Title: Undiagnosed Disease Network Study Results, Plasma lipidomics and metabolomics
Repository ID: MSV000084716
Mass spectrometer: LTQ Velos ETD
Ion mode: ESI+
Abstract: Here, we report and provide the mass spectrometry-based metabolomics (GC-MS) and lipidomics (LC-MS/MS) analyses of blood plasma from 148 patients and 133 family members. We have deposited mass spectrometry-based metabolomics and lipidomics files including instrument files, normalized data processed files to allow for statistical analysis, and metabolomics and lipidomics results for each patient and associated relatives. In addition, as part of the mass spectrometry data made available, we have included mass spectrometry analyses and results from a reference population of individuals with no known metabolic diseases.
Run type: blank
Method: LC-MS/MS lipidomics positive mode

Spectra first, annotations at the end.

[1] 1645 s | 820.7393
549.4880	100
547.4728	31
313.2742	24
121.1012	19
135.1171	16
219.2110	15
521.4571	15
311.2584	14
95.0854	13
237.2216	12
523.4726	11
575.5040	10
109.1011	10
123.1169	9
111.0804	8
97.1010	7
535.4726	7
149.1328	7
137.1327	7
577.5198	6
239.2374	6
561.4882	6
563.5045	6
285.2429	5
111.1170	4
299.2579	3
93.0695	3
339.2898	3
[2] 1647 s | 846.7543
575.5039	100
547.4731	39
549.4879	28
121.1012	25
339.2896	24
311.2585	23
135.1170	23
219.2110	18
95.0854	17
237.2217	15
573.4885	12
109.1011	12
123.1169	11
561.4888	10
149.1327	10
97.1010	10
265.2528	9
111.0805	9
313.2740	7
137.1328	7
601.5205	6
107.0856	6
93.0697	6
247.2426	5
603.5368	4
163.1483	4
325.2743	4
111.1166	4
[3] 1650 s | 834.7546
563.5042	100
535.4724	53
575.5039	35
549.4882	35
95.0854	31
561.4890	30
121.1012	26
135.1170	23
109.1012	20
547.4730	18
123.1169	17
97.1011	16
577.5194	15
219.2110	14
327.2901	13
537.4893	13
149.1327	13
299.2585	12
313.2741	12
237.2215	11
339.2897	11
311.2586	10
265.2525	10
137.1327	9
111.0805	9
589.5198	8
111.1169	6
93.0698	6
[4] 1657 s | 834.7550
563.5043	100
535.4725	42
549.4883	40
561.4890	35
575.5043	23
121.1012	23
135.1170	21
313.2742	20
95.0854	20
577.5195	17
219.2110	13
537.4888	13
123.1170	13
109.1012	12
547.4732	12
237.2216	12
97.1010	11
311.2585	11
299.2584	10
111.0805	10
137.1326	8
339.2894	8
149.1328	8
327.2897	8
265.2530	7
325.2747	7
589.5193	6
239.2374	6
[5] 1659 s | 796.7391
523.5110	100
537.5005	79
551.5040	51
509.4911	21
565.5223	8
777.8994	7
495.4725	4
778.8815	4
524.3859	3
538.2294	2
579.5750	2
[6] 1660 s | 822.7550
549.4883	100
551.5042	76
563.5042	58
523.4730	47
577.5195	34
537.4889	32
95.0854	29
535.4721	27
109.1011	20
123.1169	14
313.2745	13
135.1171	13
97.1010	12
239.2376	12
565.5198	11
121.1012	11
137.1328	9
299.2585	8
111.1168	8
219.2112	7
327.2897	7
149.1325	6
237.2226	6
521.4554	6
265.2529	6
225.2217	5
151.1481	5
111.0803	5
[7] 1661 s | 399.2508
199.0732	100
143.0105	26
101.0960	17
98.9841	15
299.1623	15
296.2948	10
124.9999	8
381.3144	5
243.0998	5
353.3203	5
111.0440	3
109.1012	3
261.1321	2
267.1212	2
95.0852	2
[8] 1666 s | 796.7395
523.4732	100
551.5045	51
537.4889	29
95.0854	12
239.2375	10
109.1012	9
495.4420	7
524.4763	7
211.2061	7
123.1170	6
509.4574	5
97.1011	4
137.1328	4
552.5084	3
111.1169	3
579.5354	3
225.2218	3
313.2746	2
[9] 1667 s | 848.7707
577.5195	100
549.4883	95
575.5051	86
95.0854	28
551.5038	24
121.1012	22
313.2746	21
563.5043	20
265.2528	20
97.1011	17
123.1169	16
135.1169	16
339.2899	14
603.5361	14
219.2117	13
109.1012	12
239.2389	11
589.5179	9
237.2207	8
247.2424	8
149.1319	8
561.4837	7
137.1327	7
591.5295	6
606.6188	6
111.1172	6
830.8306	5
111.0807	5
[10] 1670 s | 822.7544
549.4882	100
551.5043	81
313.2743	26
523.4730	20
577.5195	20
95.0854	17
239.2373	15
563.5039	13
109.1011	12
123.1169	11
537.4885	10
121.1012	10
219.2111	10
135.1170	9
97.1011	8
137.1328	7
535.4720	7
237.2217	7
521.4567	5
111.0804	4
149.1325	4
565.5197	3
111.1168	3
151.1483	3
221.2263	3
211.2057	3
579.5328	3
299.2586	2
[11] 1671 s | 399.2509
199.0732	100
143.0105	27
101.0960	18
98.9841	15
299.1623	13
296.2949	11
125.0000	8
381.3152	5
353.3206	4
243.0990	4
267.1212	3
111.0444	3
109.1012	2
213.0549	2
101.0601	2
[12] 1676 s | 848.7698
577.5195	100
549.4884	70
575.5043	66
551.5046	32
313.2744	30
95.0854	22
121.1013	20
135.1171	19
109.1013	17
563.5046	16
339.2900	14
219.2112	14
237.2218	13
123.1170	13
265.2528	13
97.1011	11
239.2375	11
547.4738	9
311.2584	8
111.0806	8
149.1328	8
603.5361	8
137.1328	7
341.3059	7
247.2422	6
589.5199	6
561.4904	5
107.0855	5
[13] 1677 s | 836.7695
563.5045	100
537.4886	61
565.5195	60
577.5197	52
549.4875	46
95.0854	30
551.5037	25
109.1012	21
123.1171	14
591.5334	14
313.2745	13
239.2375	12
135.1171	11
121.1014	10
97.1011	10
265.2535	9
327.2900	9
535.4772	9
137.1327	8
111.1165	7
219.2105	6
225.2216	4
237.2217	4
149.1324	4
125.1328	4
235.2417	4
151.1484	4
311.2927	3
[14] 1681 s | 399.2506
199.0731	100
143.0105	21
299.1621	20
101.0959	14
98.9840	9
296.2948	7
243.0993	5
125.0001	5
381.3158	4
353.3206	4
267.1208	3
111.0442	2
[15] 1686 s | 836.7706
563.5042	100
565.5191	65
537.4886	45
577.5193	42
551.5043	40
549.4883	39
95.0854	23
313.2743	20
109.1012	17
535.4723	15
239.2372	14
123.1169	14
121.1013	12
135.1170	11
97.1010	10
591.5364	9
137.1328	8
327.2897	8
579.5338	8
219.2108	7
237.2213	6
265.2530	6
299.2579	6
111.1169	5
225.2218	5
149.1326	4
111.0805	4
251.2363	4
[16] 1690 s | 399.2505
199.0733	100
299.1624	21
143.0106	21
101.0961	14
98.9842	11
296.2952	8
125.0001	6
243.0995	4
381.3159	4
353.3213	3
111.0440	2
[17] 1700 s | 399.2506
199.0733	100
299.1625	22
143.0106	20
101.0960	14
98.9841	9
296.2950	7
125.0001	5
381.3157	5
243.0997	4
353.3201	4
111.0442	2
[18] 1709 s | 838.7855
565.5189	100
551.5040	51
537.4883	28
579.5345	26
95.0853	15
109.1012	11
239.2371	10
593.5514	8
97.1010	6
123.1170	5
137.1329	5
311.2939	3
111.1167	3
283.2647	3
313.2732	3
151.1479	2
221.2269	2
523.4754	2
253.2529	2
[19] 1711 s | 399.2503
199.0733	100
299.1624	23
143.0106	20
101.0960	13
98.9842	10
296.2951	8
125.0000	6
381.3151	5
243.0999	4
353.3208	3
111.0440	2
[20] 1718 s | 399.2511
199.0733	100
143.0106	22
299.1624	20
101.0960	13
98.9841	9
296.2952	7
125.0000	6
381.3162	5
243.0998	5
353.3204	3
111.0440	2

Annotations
1 (820.7393): [M+NH4]+ of TG 48:2, C51H94O6 (rule-based lipid annotation). Sum composition; the individual chains are not resolved.
Assigned peaks: m/z 95.0854 C7H11+; m/z 97.1010 C7H13+; m/z 109.1011 C8H13+; m/z 111.0804 C7H11O+; m/z 121.1012 C9H13+; m/z 123.1169 C9H15+; m/z 135.1171 C10H15+; m/z 137.1327 C10H17+; m/z 149.1328 C11H17+; m/z 219.2110 C16H27+; m/z 237.2216 C16H29O+; m/z 239.2374 C16H31O+; m/z 285.2429 C17H33O3+; m/z 311.2584 C19H35O3+; m/z 313.2742 C19H37O3+; m/z 521.4571 C33H61O4+; m/z 523.4726 C33H63O4+; m/z 535.4726 C34H63O4+; m/z 547.4728 C35H63O4+; m/z 549.4880 C35H65O4+; m/z 561.4882 C36H65O4+; m/z 563.5045 C36H67O4+; m/z 575.5040 C37H67O4+; m/z 577.5198 C37H69O4+
2 (846.7543): [M+NH4]+ of TG 50:3, C53H96O6 (rule-based lipid annotation). Only the total of carbons and double bonds is known.
Assigned peaks: m/z 93.0697 C7H9+; m/z 95.0854 C7H11+; m/z 97.1010 C7H13+; m/z 107.0856 C8H11+; m/z 109.1011 C8H13+; m/z 111.0805 C7H11O+; m/z 121.1012 C9H13+; m/z 123.1169 C9H15+; m/z 135.1170 C10H15+; m/z 137.1328 C10H17+; m/z 149.1327 C11H17+; m/z 163.1483 C12H19+; m/z 219.2110 C16H27+; m/z 237.2217 C16H29O+; m/z 247.2426 C18H31+; m/z 265.2528 C18H33O+; m/z 311.2585 C19H35O3+; m/z 313.2740 C19H37O3+; m/z 325.2743 C20H37O3+; m/z 339.2896 C21H39O3+; m/z 547.4731 C35H63O4+; m/z 549.4879 C35H65O4+; m/z 561.4888 C36H65O4+; m/z 573.4885 C37H65O4+; m/z 575.5039 C37H67O4+; m/z 601.5205 C39H69O4+; m/z 603.5368 C39H71O4+
3 (834.7546): triacylglycerol; TG 49:2; C52H96O6; [M+NH4]+. Only the total of carbons and double bonds is known.
Assigned peaks: m/z 93.0698 C7H9+; m/z 95.0854 C7H11+; m/z 97.1011 C7H13+; m/z 109.1012 C8H13+; m/z 111.0805 C7H11O+; m/z 111.1169 C8H15+; m/z 121.1012 C9H13+; m/z 123.1169 C9H15+; m/z 135.1170 C10H15+; m/z 137.1327 C10H17+; m/z 149.1327 C11H17+; m/z 219.2110 C16H27+; m/z 237.2215 C16H29O+; m/z 265.2525 C18H33O+; m/z 299.2585 C18H35O3+; m/z 311.2586 C19H35O3+; m/z 313.2741 C19H37O3+; m/z 327.2901 C20H39O3+; m/z 339.2897 C21H39O3+; m/z 535.4724 C34H63O4+; m/z 537.4893 C34H65O4+; m/z 547.4730 C35H63O4+; m/z 549.4882 C35H65O4+; m/z 561.4890 C36H65O4+; m/z 563.5042 C36H67O4+; m/z 575.5039 C37H67O4+; m/z 577.5194 C37H69O4+; m/z 589.5198 C38H69O4+
4 (834.7550): triacylglycerol; TG 49:2; C52H96O6; [M+NH4]+.
Assigned peaks: m/z 95.0854 C7H11+; m/z 97.1010 C7H13+; m/z 109.1012 C8H13+; m/z 111.0805 C7H11O+; m/z 121.1012 C9H13+; m/z 123.1170 C9H15+; m/z 135.1170 C10H15+; m/z 137.1326 C10H17+; m/z 149.1328 C11H17+; m/z 219.2110 C16H27+; m/z 237.2216 C16H29O+; m/z 239.2374 C16H31O+; m/z 265.2530 C18H33O+; m/z 299.2584 C18H35O3+; m/z 311.2585 C19H35O3+; m/z 313.2742 C19H37O3+; m/z 325.2747 C20H37O3+; m/z 327.2897 C20H39O3+; m/z 339.2894 C21H39O3+; m/z 535.4725 C34H63O4+; m/z 537.4888 C34H65O4+; m/z 547.4732 C35H63O4+; m/z 549.4883 C35H65O4+; m/z 561.4890 C36H65O4+; m/z 563.5043 C36H67O4+; m/z 575.5043 C37H67O4+; m/z 577.5195 C37H69O4+; m/z 589.5193 C38H69O4+
5 (796.7391): Best ion formula, uncertain: C49H98NO6+.
Assigned peaks: m/z 523.5110 C34H67O3+; m/z 551.5040 C35H67O4+
6 (822.7550): [M+NH4]+ of TG 48:1, C51H96O6 (rule-based lipid annotation).
Assigned peaks: m/z 95.0854 C7H11+; m/z 97.1010 C7H13+; m/z 109.1011 C8H13+; m/z 111.0803 C7H11O+; m/z 111.1168 C8H15+; m/z 121.1012 C9H13+; m/z 123.1169 C9H15+; m/z 135.1171 C10H15+; m/z 137.1328 C10H17+; m/z 149.1325 C11H17+; m/z 151.1481 C11H19+; m/z 219.2112 C16H27+; m/z 225.2217 C15H29O+; m/z 239.2376 C16H31O+; m/z 265.2529 C18H33O+; m/z 299.2585 C18H35O3+; m/z 313.2745 C19H37O3+; m/z 327.2897 C20H39O3+; m/z 521.4554 C33H61O4+; m/z 523.4730 C33H63O4+; m/z 535.4721 C34H63O4+; m/z 537.4889 C34H65O4+; m/z 549.4883 C35H65O4+; m/z 551.5042 C35H67O4+; m/z 563.5042 C36H67O4+; m/z 565.5198 C36H69O4+; m/z 577.5195 C37H69O4+
7 (399.2508): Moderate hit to Tri(butoxyethyl)phosphate, CCCCOCCOP(=O)(OCCOCCCC)OCCOCCCC; C18H39O7P as [M+H]+. The formula is firmer than the structure. Compound class: Organic phosphoric acids and derivatives.
Assigned peaks: m/z 124.9999 C2H6O4P+; m/z 143.0105 C2H8O5P+; m/z 199.0732 C6H16O5P+; m/z 243.0998 C8H20O6P+ loss of C10H20O; m/z 299.1623 C12H28O6P+ loss of C6H12O
8 (796.7395): [M+NH4]+ of TG 46:0, C49H94O6 (rule-based lipid annotation). Sum composition; the individual chains are not resolved.
Assigned peaks: m/z 95.0854 C7H11+; m/z 109.1012 C8H13+; m/z 123.1170 C9H15+; m/z 211.2061 C14H27O+; m/z 239.2375 C16H31O+; m/z 495.4420 C31H59O4+; m/z 509.4574 C32H61O4+; m/z 523.4732 C33H63O4+; m/z 537.4889 C34H65O4+; m/z 551.5045 C35H67O4+
9 (848.7707): Lipid: TG 50:2 (C53H98O6, [M+NH4]+).
Assigned peaks: m/z 95.0854 C7H11+; m/z 97.1011 C7H13+; m/z 109.1012 C8H13+; m/z 111.0807 C7H11O+; m/z 111.1172 C8H15+; m/z 121.1012 C9H13+; m/z 123.1169 C9H15+; m/z 135.1169 C10H15+; m/z 137.1327 C10H17+; m/z 149.1319 C11H17+; m/z 219.2117 C16H27+; m/z 237.2207 C16H29O+; m/z 247.2424 C18H31+; m/z 265.2528 C18H33O+; m/z 313.2746 C19H37O3+; m/z 339.2899 C21H39O3+; m/z 549.4883 C35H65O4+; m/z 551.5038 C35H67O4+; m/z 563.5043 C36H67O4+; m/z 575.5051 C37H67O4+; m/z 577.5195 C37H69O4+; m/z 589.5179 C38H69O4+; m/z 603.5361 C39H71O4+; m/z 606.6188 C40H80NO2+
10 (822.7544): [M+NH4]+ of TG 48:1, C51H96O6 (rule-based lipid annotation).
Assigned peaks: m/z 95.0854 C7H11+; m/z 97.1011 C7H13+; m/z 109.1011 C8H13+; m/z 111.0804 C7H11O+; m/z 121.1012 C9H13+; m/z 123.1169 C9H15+; m/z 135.1170 C10H15+; m/z 137.1328 C10H17+; m/z 219.2111 C16H27+; m/z 237.2217 C16H29O+; m/z 239.2373 C16H31O+; m/z 313.2743 C19H37O3+; m/z 521.4567 C33H61O4+; m/z 523.4730 C33H63O4+; m/z 535.4720 C34H63O4+; m/z 537.4885 C34H65O4+; m/z 549.4882 C35H65O4+; m/z 551.5043 C35H67O4+; m/z 563.5039 C36H67O4+; m/z 577.5195 C37H69O4+
11 (399.2509): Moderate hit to Tri(butoxyethyl)phosphate, CCCCOCCOP(=O)(OCCOCCCC)OCCOCCCC; C18H39O7P as [M+H]+. The formula is firmer than the structure. Class: Organic acids and derivatives / Organic phosphoric acids and derivatives.
Assigned peaks: m/z 125.0000 C2H6O4P+; m/z 143.0105 C2H8O5P+; m/z 199.0732 C6H16O5P+; m/z 243.0990 C8H20O6P+ loss of C10H20O; m/z 299.1623 C12H28O6P+ loss of C6H12O
12 (848.7698): triacylglycerol; TG 50:2; C53H98O6; [M+NH4]+.
Assigned peaks: m/z 95.0854 C7H11+; m/z 97.1011 C7H13+; m/z 107.0855 C8H11+; m/z 109.1013 C8H13+; m/z 111.0806 C7H11O+; m/z 121.1013 C9H13+; m/z 123.1170 C9H15+; m/z 135.1171 C10H15+; m/z 137.1328 C10H17+; m/z 149.1328 C11H17+; m/z 219.2112 C16H27+; m/z 237.2218 C16H29O+; m/z 239.2375 C16H31O+; m/z 247.2422 C18H31+; m/z 265.2528 C18H33O+; m/z 311.2584 C19H35O3+; m/z 313.2744 C19H37O3+; m/z 339.2900 C21H39O3+; m/z 341.3059 C21H41O3+; m/z 547.4738 C35H63O4+; m/z 549.4884 C35H65O4+; m/z 551.5046 C35H67O4+; m/z 561.4904 C36H65O4+; m/z 563.5046 C36H67O4+; m/z 575.5043 C37H67O4+; m/z 577.5195 C37H69O4+; m/z 589.5199 C38H69O4+; m/z 603.5361 C39H71O4+
13 (836.7695): Level 3: TG 49:1 | C52H98O6 | [M+NH4]+.
Assigned peaks: m/z 95.0854 C7H11+; m/z 97.1011 C7H13+; m/z 109.1012 C8H13+; m/z 111.1165 C8H15+; m/z 121.1014 C9H13+; m/z 123.1171 C9H15+; m/z 135.1171 C10H15+; m/z 137.1327 C10H17+; m/z 149.1324 C11H17+; m/z 219.2105 C16H27+; m/z 225.2216 C15H29O+; m/z 237.2217 C16H29O+; m/z 239.2375 C16H31O+; m/z 265.2535 C18H33O+; m/z 313.2745 C19H37O3+; m/z 327.2900 C20H39O3+; m/z 537.4886 C34H65O4+; m/z 549.4875 C35H65O4+; m/z 551.5037 C35H67O4+; m/z 563.5045 C36H67O4+; m/z 565.5195 C36H69O4+; m/z 577.5197 C37H69O4+; m/z 591.5334 C38H71O4+
14 (399.2506): [M+H]+ of C18H39O7P. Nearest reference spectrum Tri(butoxyethyl)phosphate, CCCCOCCOP(=O)(OCCOCCCC)OCCOCCCC; the fit is partial, so an isomer is as likely. (Organic phosphoric acids and derivatives).
Assigned peaks: m/z 98.9840 H4O4P+; m/z 101.0959 C6H13O+; m/z 125.0001 C2H6O4P+; m/z 143.0105 C2H8O5P+; m/z 199.0731 C6H16O5P+; m/z 243.0993 C8H20O6P+ loss of C10H20O; m/z 299.1621 C12H28O6P+ loss of C6H12O
15 (836.7706): Lipid: TG 49:1 (C52H98O6, [M+NH4]+).
Assigned peaks: m/z 95.0854 C7H11+; m/z 97.1010 C7H13+; m/z 109.1012 C8H13+; m/z 111.0805 C7H11O+; m/z 111.1169 C8H15+; m/z 121.1013 C9H13+; m/z 123.1169 C9H15+; m/z 135.1170 C10H15+; m/z 137.1328 C10H17+; m/z 149.1326 C11H17+; m/z 219.2108 C16H27+; m/z 225.2218 C15H29O+; m/z 237.2213 C16H29O+; m/z 239.2372 C16H31O+; m/z 265.2530 C18H33O+; m/z 299.2579 C18H35O3+; m/z 313.2743 C19H37O3+; m/z 327.2897 C20H39O3+; m/z 535.4723 C34H63O4+; m/z 537.4886 C34H65O4+; m/z 549.4883 C35H65O4+; m/z 551.5043 C35H67O4+; m/z 563.5042 C36H67O4+; m/z 565.5191 C36H69O4+; m/z 577.5193 C37H69O4+; m/z 579.5338 C37H71O4+; m/z 591.5364 C38H71O4+
16 (399.2505): [M+H]+ of C18H39O7P. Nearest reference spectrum Tri(butoxyethyl)phosphate, CCCCOCCOP(=O)(OCCOCCCC)OCCOCCCC; the fit is partial, so an isomer is as likely. Belongs to Organic phosphoric acids and derivatives.
Assigned peaks: m/z 98.9842 H4O4P+; m/z 101.0961 C6H13O+; m/z 125.0001 C2H6O4P+; m/z 143.0106 C2H8O5P+; m/z 199.0733 C6H16O5P+; m/z 243.0995 C8H20O6P+ loss of C10H20O; m/z 299.1624 C12H28O6P+ loss of C6H12O
17 (399.2506): Level 3: C18H39O7P | [M+H]+ | Tri(butoxyethyl)phosphate or isomer | CCCCOCCOP(=O)(OCCOCCCC)OCCOCCCC. (Organic acids and derivatives > Organic phosphoric acids and derivatives).
Assigned peaks: m/z 98.9841 H4O4P+; m/z 101.0960 C6H13O+; m/z 125.0001 C2H6O4P+; m/z 143.0106 C2H8O5P+; m/z 199.0733 C6H16O5P+; m/z 243.0997 C8H20O6P+ loss of C10H20O; m/z 299.1625 C12H28O6P+ loss of C6H12O
18 (838.7855): Lipid: TG 49:0 (C52H100O6, [M+NH4]+). Sum composition; the individual chains are not resolved.
Assigned peaks: m/z 95.0853 C7H11+; m/z 97.1010 C7H13+; m/z 109.1012 C8H13+; m/z 123.1170 C9H15+; m/z 137.1329 C10H17+; m/z 239.2371 C16H31O+; m/z 537.4883 C34H65O4+; m/z 551.5040 C35H67O4+; m/z 565.5189 C36H69O4+; m/z 579.5345 C37H71O4+; m/z 593.5514 C38H73O4+
19 (399.2503): Tentative: Tri(butoxyethyl)phosphate (C18H39O7P, [M+H]+), C(CCC)OCCOP(=O)(OCCOCCCC)OCCOCCCC, or a close isomer. Class: Organic phosphoric acids and derivatives.
Assigned peaks: m/z 98.9842 H4O4P+; m/z 101.0960 C6H13O+; m/z 125.0000 C2H6O4P+; m/z 143.0106 C2H8O5P+; m/z 199.0733 C6H16O5P+; m/z 243.0999 C8H20O6P+ loss of C10H20O; m/z 299.1624 C12H28O6P+ loss of C6H12O
20 (399.2511): Level 3: C18H39O7P | [M+H]+ | Tri(butoxyethyl)phosphate or isomer | CCCCOCCOP(=O)(OCCOCCCC)OCCOCCCC. Belongs to Organic acids and derivatives / Organic phosphoric acids and derivatives.
Assigned peaks: m/z 125.0000 C2H6O4P+; m/z 143.0106 C2H8O5P+; m/z 199.0733 C6H16O5P+; m/z 243.0998 C8H20O6P+ loss of C10H20O; m/z 299.1624 C12H28O6P+ loss of C6H12O
